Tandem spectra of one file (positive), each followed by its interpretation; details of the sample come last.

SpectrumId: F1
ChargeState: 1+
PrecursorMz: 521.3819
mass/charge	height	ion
57.071	613	C4H9+
67.055	117	C5H7+
71.086	170	C5H11+
81.070	208	C6H9+
85.102	128	C6H13+
95.086	208	C7H11+
109.101	197	C8H13+
127.112	839	C8H15O+
155.143	253	C10H19O+
195.099	203	C9H16NaO3+
211.095	118	C9H16NaO4+
327.252	610	C17H36NaO4+
349.236	203	C19H34NaO4+
355.283	1000	C19H40NaO4+
356.287	297
377.267	332	C21H38NaO4+
519.362	216
521.383	998	precursor
Call: C29H54NaO6+; most likely C29H54O6 as [M+Na]+. No structure assigned. Likely class: Glycerolipids. (p = 0.96). tR 1423 s.

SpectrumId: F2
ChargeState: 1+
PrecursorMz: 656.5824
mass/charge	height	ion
57.071	500	C4H9+
67.055	99	C5H7+
69.071	134	C5H9+
71.050	533	C4H7O+
71.086	419	C5H11+
81.070	247	C6H9+
83.086	279	C6H11+
85.102	277	C6H13+
89.060	165
95.086	444	C7H11+
97.102	192	C7H13+
109.102	296	C8H13+
111.117	100	C8H15+
123.117	205	C9H15+
239.237	190	C16H31O+
383.315	1000	C23H43O4+
384.319	276
551.504	172	C35H67O4+
Call: C39H78NO6+; most likely C39H74O6 as [M+NH4]+. No structure assigned. Likely class: Glycerolipids. (p = 0.98). tR 1357 s.

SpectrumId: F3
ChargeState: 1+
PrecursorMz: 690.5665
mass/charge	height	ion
57.071	309	C4H9+
69.071	199	C5H9+
71.086	311	C5H11+
81.070	332	C6H9+
83.086	245	C6H11+
85.102	200	C6H13+
91.055	1000	C7H7+
95.086	426	C7H11+
97.102	203	C7H13+
109.101	275	C8H13+
111.117	127	C8H15+
123.117	225	C9H15+
137.132	118	C10H17+
417.299	427
418.303	141
431.316	270	C27H43O4+
537.488	290	C34H65O4+
538.491	135
Call: C42H76NO6+; most likely C42H72O6 as [M+NH4]+. No structure assigned. Likely class: Glycerolipids. (p = 0.96). tR 1499 s.
Possible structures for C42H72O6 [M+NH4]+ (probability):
CCCCCCCCCCCCCCCC(=O)OCC(COC(=O)Cc1ccccc1)OC(=O)CCCCCCCCCCCCCC (in silico) 0.10
CCCCCCCCCCCCCCCC(=O)OC(COC(=O)CCCCCCCCCCCCCC)COC(=O)Cc1ccccc1 (in silico) 0.05
not listed 0.85

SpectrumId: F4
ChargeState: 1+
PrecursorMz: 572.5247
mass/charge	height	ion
57.071	465	C4H9+
69.071	223	C5H9+
71.086	329	C5H11+
81.070	426	C6H9+
83.086	353	C6H11+
85.102	293	C6H13+
89.060	430
95.086	552	C7H11+
97.102	256	C7H13+
109.101	610	C8H13+
123.117	251	C9H15+
133.086	278
299.258	1000	C18H35O3+
313.273	836	C19H37O3+
314.277	228
383.316	223
453.358	190
537.488	212	C34H65O4+ (H2O + NH3 lost)
Call: diacylglycerol; DG 15:0_16:0; C34H66O5; [M+NH4]+. tR 1470 s.

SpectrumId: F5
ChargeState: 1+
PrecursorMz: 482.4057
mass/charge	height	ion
72.081	124
80.948	54
84.061	39
86.097	239
89.060	1000
90.977	98
101.071	65
107.071	50	C4H11O3+
116.071	85
124.008	39
133.086	625
149.019	55
177.112	124
184.889	60
195.121	70
274.799	44
283.174	95
284.817	48
Call: Ion formula C25H56NO7+; adduct and structure open. Likely class: Organooxygen compounds. (p = 0.96). tR 1215 s.

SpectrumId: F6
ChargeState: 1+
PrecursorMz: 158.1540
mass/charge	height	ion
50.044	21
58.066	82	C3H8N+
67.026	26
74.065	23
87.108	23
90.977	59
92.120	23
102.092	82	C5H12NO+ (C4H8 lost)
123.117	36	C9H15+ (H2O + NH3 lost)
158.154	1000	precursor
Call: C9H20NO+; most likely C9H19NO as [M+H]+. No structure assigned. (p = 0.90). tR 1380 s.
Possible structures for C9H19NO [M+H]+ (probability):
2,2,6,6-Tetramethyl-4-piperidinol, CC1(C)CC(O)CC(C)(C)N1 0.26
not listed 0.74

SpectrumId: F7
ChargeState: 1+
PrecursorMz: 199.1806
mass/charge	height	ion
74.097	1000	C4H12N+
83.086	62	C6H11+
90.977	208
91.055	186	C7H7+
100.076	283	C5H10NO+ (C6H13N lost)
158.154	451	C9H20NO+ (C2H3N lost)
159.158	47
199.180	326	precursor
Call: Ion formula C11H23N2O+; adduct and structure open. Likely class: Organic carbonic acids and derivatives. (p = 0.99). tR 1320 s.

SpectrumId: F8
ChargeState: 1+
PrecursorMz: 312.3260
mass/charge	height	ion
57.071	35	C4H9+
71.086	32	C5H11+
73.029	59
81.071	25	C6H9+
83.086	36	C6H11+
85.102	23	C6H13+
89.060	33
95.086	73	C7H11+
109.102	38	C8H13+
133.086	24
312.326	1000	precursor
Call: Ion formula C20H42NO+; adduct and structure open. (p = 0.94). tR 1327 s.

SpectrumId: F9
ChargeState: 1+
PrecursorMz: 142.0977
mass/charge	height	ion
59.061	1000	C2H7N2+ (C4H5NO lost)
60.045	224	C2H6NO+ (C4H6N2 lost)
100.087	50	C4H10N3+ (C2H2O lost)
101.071	426	C4H9N2O+ (C2H3N lost)
102.092	40	C5H12NO+ (CN2 lost)
142.098	32	precursor
Call: Ion formula C6H12N3O+; adduct and structure open. Likely class: Carboxylic acids and derivatives. (p = 0.98). tR 1315 s.

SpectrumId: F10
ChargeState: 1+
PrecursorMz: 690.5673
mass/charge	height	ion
57.071	238	C4H9+
69.071	223	C5H9+
71.086	189	C5H11+
81.070	328	C6H9+
83.086	274	C6H11+
85.102	152	C6H13+
91.055	1000	C7H7+
95.086	403	C7H11+
97.102	243	C7H13+
109.101	282	C8H13+
111.117	154	C8H15+
123.117	208	C9H15+
137.133	124	C10H17+
417.300	485	C26H41O4+
418.302	143
431.316	267	C27H43O4+
537.487	358	C34H65O4+
538.492	150
Call: C42H76NO6+; most likely C42H72O6 as [M+NH4]+. No structure assigned. Likely class: Glycerolipids. (p = 0.97). tR 1431 s.
Possible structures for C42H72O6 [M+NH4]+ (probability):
CCCCCCCCCCCCCCCC(=O)OCC(COC(=O)Cc1ccccc1)OC(=O)CCCCCCCCCCCCCC (in silico) 0.10
CCCCCCCCCCCCCCCC(=O)OC(COC(=O)CCCCCCCCCCCCCC)COC(=O)Cc1ccccc1 (in silico) 0.05
not listed 0.85

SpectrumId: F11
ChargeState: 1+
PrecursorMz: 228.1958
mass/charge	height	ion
67.055	370	C5H7+
69.070	304	C5H9+
81.070	503	C6H9+
83.086	505	C6H11+
90.977	738
93.070	163	C7H9+
95.086	960	C7H11+
96.081	302
97.102	308	C7H13+
109.101	1000	C8H13+
114.092	148
119.086	358	C9H11+
133.101	229	C10H13+ (C3H13NO2 lost)
163.965	235
175.148	363	C13H19+ (2 H2O + NH3 lost)
193.159	174	C13H21O+ (H2O + NH3 lost)
209.166	289
226.158	168
Call: Ion formula C13H26NO2+; adduct and structure open. (p = 0.99). tR 1364 s.

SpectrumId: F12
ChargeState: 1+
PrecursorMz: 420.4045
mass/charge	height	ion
53.998	54
57.071	216	C4H9+
71.086	300	C5H11+
85.102	184	C6H13+
89.060	1000
107.070	76	C4H11O3+
133.086	214
133.101	73	C10H13+
143.857	70
151.097	244	C6H15O4+
197.004	55
376.258	330
Call: C24H54NO4+; most likely C24H50O4 as [M+NH4]+. No structure assigned. Likely class: Organooxygen compounds. (p = 0.95). tR 1360 s.
Possible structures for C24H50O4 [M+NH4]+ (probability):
2-[2-(2-octadecoxyethoxy)ethoxy]ethanol, CCCCCCCCCCCCCCCCCCOCCOCCOCCO 0.46
CC(C)CCCCCCCCCCCCCCCOCCOCCOCCO (in silico) 0.06
not listed 0.48

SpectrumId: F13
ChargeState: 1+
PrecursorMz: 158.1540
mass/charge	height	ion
53.037	23
57.071	32	C4H9+
58.066	125	C3H8N+
87.963	31
90.977	71
102.092	85	C5H12NO+ (C4H8 lost)
122.144	27
156.081	42
158.154	1000	precursor
Call: C9H20NO+; most likely C9H19NO as [M+H]+. No structure assigned. (p = 0.96). tR 1345 s.
Possible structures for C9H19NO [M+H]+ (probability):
2,2,6,6-Tetramethyl-4-piperidinol, CC1(C)CC(O)CC(C)(C)N1 0.20
not listed 0.80

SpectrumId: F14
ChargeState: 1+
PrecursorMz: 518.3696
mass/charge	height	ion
57.034	68	C3H5O+
69.071	37
81.070	54	C6H9+
83.086	40
90.977	131
95.086	63	C7H11+
97.102	35
109.101	47	C8H13+
117.055	49	C5H9O3+
121.102	30
135.117	31
159.065	1000	C7H11O4+
160.069	68
265.252	91
381.300	421	C23H41O4+
382.303	121
Call: C27H52NO8+; most likely C27H48O8 as [M+NH4]+. No structure assigned. (p = 0.96). tR 1206 s.
Possible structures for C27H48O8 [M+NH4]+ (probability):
2,3-diacetyloxypropyl 12-acetyloxyoctadecanoate, CCCCCCC(CCCCCCCCCCC(=O)OCC(COC(C)=O)OC(C)=O)OC(C)=O 0.45
1,3-diacetyloxypropan-2-yl 12-acetyloxyoctadecanoate, CCCCCCC(CCCCCCCCCCC(=O)OC(COC(C)=O)COC(C)=O)OC(C)=O 0.07
CCCCCCCC(CCCCCCCCCC(=O)OCC(COC(C)=O)OC(C)=O)OC(C)=O 0.06
2,3-diacetyloxypropyl 9-acetyloxyoctadecanoate, CCCCCCCCCC(CCCCCCCC(=O)OCC(COC(C)=O)OC(C)=O)OC(C)=O 0.04
1,3-diacetyloxypropan-2-yl 10-acetyloxyoctadecanoate, CCCCCCCCC(CCCCCCCCC(=O)OC(COC(C)=O)COC(C)=O)OC(C)=O 0.03
not listed 0.35

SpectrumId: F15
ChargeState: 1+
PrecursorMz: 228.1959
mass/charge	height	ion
55.055	124	C4H7+
67.055	246	C5H7+
69.071	200	C5H9+
81.070	384	C6H9+
83.086	401	C6H11+
90.977	666
93.070	127	C7H9+
95.086	1000	C7H11+
97.102	237	C7H13+
107.086	138	C8H11+
109.101	650	C8H13+
116.952	123
119.975	120
133.101	186	C10H13+ (C3H13NO2 lost)
163.965	218
175.148	420	C13H19+ (2 H2O + NH3 lost)
193.159	141	C13H21O+ (H2O + NH3 lost)
209.165	124
Call: Ion formula C13H26NO2+; adduct and structure open. (p = 1.00). tR 1304 s.

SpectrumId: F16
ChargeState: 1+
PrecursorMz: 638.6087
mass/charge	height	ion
57.071	33
109.102	40
250.254	31
283.263	971	C18H35O2+
284.266	174
311.294	1000	C20H39O2+
312.298	213
Call: Ion formula C40H80NO4+; adduct and structure open. (p = 0.95). tR 1494 s.

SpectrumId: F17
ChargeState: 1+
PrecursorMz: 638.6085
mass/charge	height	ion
57.071	33
283.263	1000	C18H35O2+
284.266	173
311.294	927	C20H39O2+
312.298	205
Call: Ion formula C40H80NO4+; adduct and structure open. (p = 0.95). tR 1415 s.

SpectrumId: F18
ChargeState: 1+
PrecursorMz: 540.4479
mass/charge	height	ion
57.071	126	C4H9+
64.978	40
71.086	164	C5H11+
72.081	59
85.102	69	C6H13+
86.097	94
87.045	48	C4H7O2+
89.060	1000
90.064	83
103.039	49	C4H7O3+
103.076	52	C5H11O2+
130.087	54
133.086	593
134.089	75
177.112	124
200.952	45
283.263	35
397.890	38
Call: C28H62NO8+; most likely C28H58O8 as [M+NH4]+. No structure assigned. Likely class: Organooxygen compounds. (p = 0.95). tR 1150 s.
Possible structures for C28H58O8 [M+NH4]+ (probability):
CCCCCCCCCCCCCCOCCOCCOCCOCCOCCOCCOCCO 0.48
not listed 0.52

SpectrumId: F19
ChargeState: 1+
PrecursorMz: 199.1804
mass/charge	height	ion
53.033	33
68.973	41
74.097	1000	C4H12N+
75.100	50
80.020	38
81.110	43
83.086	51	C6H11+
84.997	45
90.977	99
91.055	133	C7H7+
100.076	376	C5H10NO+ (C6H13N lost)
101.079	47
102.092	48	C5H12NO+ (C6H11N lost)
158.143	50
158.154	249	C9H20NO+ (C2H3N lost)
159.158	46
199.180	429	precursor
Call: C11H23N2O+; most likely C11H22N2O as [M+H]+. No structure assigned. Likely class: Organic carbonic acids and derivatives. (p = 0.92). tR 1352 s.
Possible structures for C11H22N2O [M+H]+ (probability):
3-cyclohexyl-1,1-diethylurea, CCN(CC)C(=O)NC1CCCCC1 0.30
not listed 0.70

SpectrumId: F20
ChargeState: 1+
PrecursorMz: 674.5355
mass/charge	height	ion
57.071	218	C4H9+
67.055	136	C5H7+
69.071	226	C5H9+
71.086	235	C5H11+
81.070	391	C6H9+
83.086	242	C6H11+
91.055	1000	C7H7+
95.086	390	C7H11+
97.102	338	C7H13+
101.071	138
109.101	267	C8H13+
111.117	205	C8H15+
123.117	206	C9H15+
237.221	127	C16H29O+
403.284	536
404.288	141
429.300	208	C27H41O4+
521.456	341	C33H61O4+
Call: C41H72NO6+; most likely C41H68O6 as [M+NH4]+. No structure assigned. Likely class: Glycerolipids. (p = 0.93). tR 1415 s.

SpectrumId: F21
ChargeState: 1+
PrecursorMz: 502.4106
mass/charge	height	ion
57.071	98	C4H9+
67.055	173	C5H7+
71.086	72	C5H11+
81.071	104	C6H9+
83.086	118	C6H11+
85.102	56	C6H13+
95.086	173	C7H11+
97.102	81	C7H13+
109.101	636	C8H13+
123.117	58	C9H15+
155.107	146	C9H15O2+
173.117	306	C9H17O3+
229.143	583	C12H21O4+
230.147	77
313.273	1000	C19H37O3+
314.277	221
467.373	181
468.377	65
Call: Ion formula probably C28H56NO6+. tR 1350 s.

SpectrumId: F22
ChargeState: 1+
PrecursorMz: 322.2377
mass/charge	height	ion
57.071	40
81.070	94	C6H9+
85.065	1000	C5H9O+
86.069	56
93.070	214	C7H9+
95.086	106	C7H11+
105.070	45	C8H9+
107.086	123	C8H11+
111.081	64	C7H11O+
125.097	80	C8H13O+
131.085	46	C10H11+
133.101	85	C10H13+
143.086	62	C11H11+
159.117	66	C12H15+
161.097	72	C11H13O+
224.846	41
299.063	125
304.838	40
Call: C19H32NO3+; most likely C19H28O3 as [M+NH4]+. No structure assigned. Likely class: Prenol lipids. (p = 0.91). tR 1444 s.

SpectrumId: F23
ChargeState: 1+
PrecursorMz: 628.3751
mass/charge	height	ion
57.071	84	C4H9+
67.055	71	C5H7+
69.071	64	C5H9+
71.086	87	C5H11+
81.070	87	C6H9+
89.060	311
95.086	98	C7H11+
97.102	49	C7H13+
109.102	111	C8H13+
133.086	211
136.039	52	C7H6NO2+
248.164	75	C15H22NO2+
285.009	59
404.124	341	C22H18N3O5+
405.128	71
516.249	739	C30H34N3O5+
517.252	267
628.374	1000	precursor
Call: [M+H]+ of C38H49N3O5: Bemotrizinol, CCCCC(CC)COc1ccc(-c2nc(-c3ccc(OC)cc3)nc(-c3ccc(OCC(CC)CCCC)cc3O)n2)c(O)c1, or an isomer much like it. Likely class: Phenol ethers. (p = 0.99). tR 1412 s.
Possible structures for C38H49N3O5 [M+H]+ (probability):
Bemotrizinol, CCCCC(CC)COc1ccc(-c2nc(-c3ccc(OC)cc3)nc(-c3ccc(OCC(CC)CCCC)cc3O)n2)c(O)c1 0.43
not listed 0.57

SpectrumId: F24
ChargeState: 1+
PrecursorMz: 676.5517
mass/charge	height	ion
57.071	372	C4H9+
69.071	222	C5H9+
71.086	328	C5H11+
81.070	373	C6H9+
83.086	240	C6H11+
85.102	184	C6H13+
91.055	1000	C7H7+
95.086	521	C7H11+
97.102	295	C7H13+
109.102	328	C8H13+
111.117	122	C8H15+
123.117	225	C9H15+
137.132	140	C10H17+
403.284	457
404.286	139
431.317	247	C27H43O4+
523.473	353	C33H63O4+
524.477	159
Call: C41H74NO6+; most likely C41H70O6 as [M+NH4]+. No structure assigned. Likely class: Glycerolipids. (p = 0.99). tR 1298 s.

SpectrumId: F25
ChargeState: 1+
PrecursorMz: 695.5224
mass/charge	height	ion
57.071	566	C4H9+
69.071	382	C5H9+
71.086	475	C5H11+
81.070	626	C6H9+
83.086	567	C6H11+
85.102	304	C6H13+
91.055	974	C7H7+
95.086	827	C7H11+
97.102	506	C7H13+
109.101	474	C8H13+
111.117	304	C8H15+
123.117	333	C9H15+
159.042	344	C8H8NaO2+
417.299	664	C24H42NaO4+
439.281	397
537.487	1000
538.493	388
559.469	372
Call: C42H72NaO6+; most likely C42H72O6 as [M+Na]+. No structure assigned. Likely class: Glycerolipids. Another ion of the same compound would help confirm this. (p = 0.92). tR 1432 s.

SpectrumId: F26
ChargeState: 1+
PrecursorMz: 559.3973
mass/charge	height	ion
57.071	100	C4H9+
69.071	93	C5H9+
71.086	113	C5H11+
81.071	67	C6H9+
83.086	75	C6H11+
89.060	242
95.086	157	C7H11+
101.071	67
109.102	80	C8H13+
133.086	92
239.235	73
275.162	970	C15H24NaO3+
276.166	141
285.243	181	C17H33O3+
431.744	69
493.349	88
517.478	94
559.396	1000	precursor
Call: Ion formula C32H56NaO6+; adduct and structure open. Another ion of the same compound would help confirm this. (p = 0.96). tR 1283 s.

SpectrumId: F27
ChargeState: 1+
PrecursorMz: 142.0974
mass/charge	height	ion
59.061	1000	C2H7N2+ (C4H5NO lost)
60.045	213	C2H6NO+ (C4H6N2 lost)
100.087	45	C4H10N3+ (C2H2O lost)
101.071	413	C4H9N2O+ (C2H3N lost)
102.092	35
Call: Ion formula C6H12N3O+; adduct and structure open. (p = 0.99). tR 1348 s.

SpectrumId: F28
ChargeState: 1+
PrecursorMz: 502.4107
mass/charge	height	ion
57.071	148	C4H9+
67.055	306	C5H7+
69.071	75	C5H9+
71.086	110	C5H11+
81.071	197	C6H9+
83.086	207	C6H11+
95.086	281	C7H11+
97.102	108	C7H13+
109.101	1000	C8H13+
110.105	76
123.117	77	C9H15+
155.107	200	C9H15O2+
173.117	444	C9H17O3+
229.143	632	C12H21O4+
313.273	936
314.277	169
467.373	535	C28H51O5+ (H2O + NH3 lost)
468.376	229
Call: Ion formula probably C28H56NO6+. tR 1274 s.

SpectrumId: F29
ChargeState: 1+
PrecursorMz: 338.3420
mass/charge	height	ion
55.055	292	C4H7+
57.071	861	C4H9+
69.071	704	C5H9+
71.086	688	C5H11+
81.071	507	C6H9+
83.086	803	C6H11+
85.102	347	C6H13+
95.086	607	C7H11+
97.102	1000	C7H13+
109.101	451	C8H13+
111.081	313	C7H11O+
111.117	407	C8H15+
114.092	269	C6H12NO+
121.101	404	C9H13+
123.117	280	C9H15+
135.117	505	C10H15+
149.133	413	C11H17+
184.890	287
Call: Ion formula C22H44NO+; adduct and structure open. (p = 1.00). tR 1190 s.

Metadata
Source: Streptomyces nojiriensis
Mass spectrometer: Q Exactive HF
Study design: Test upload of LC-MS data from Streptomyces nojiriensis, strain JCM3382, with three runs that appear to be replicates.
This injection: strain: JCM3382
Title: Test upload 20210730 test Data set
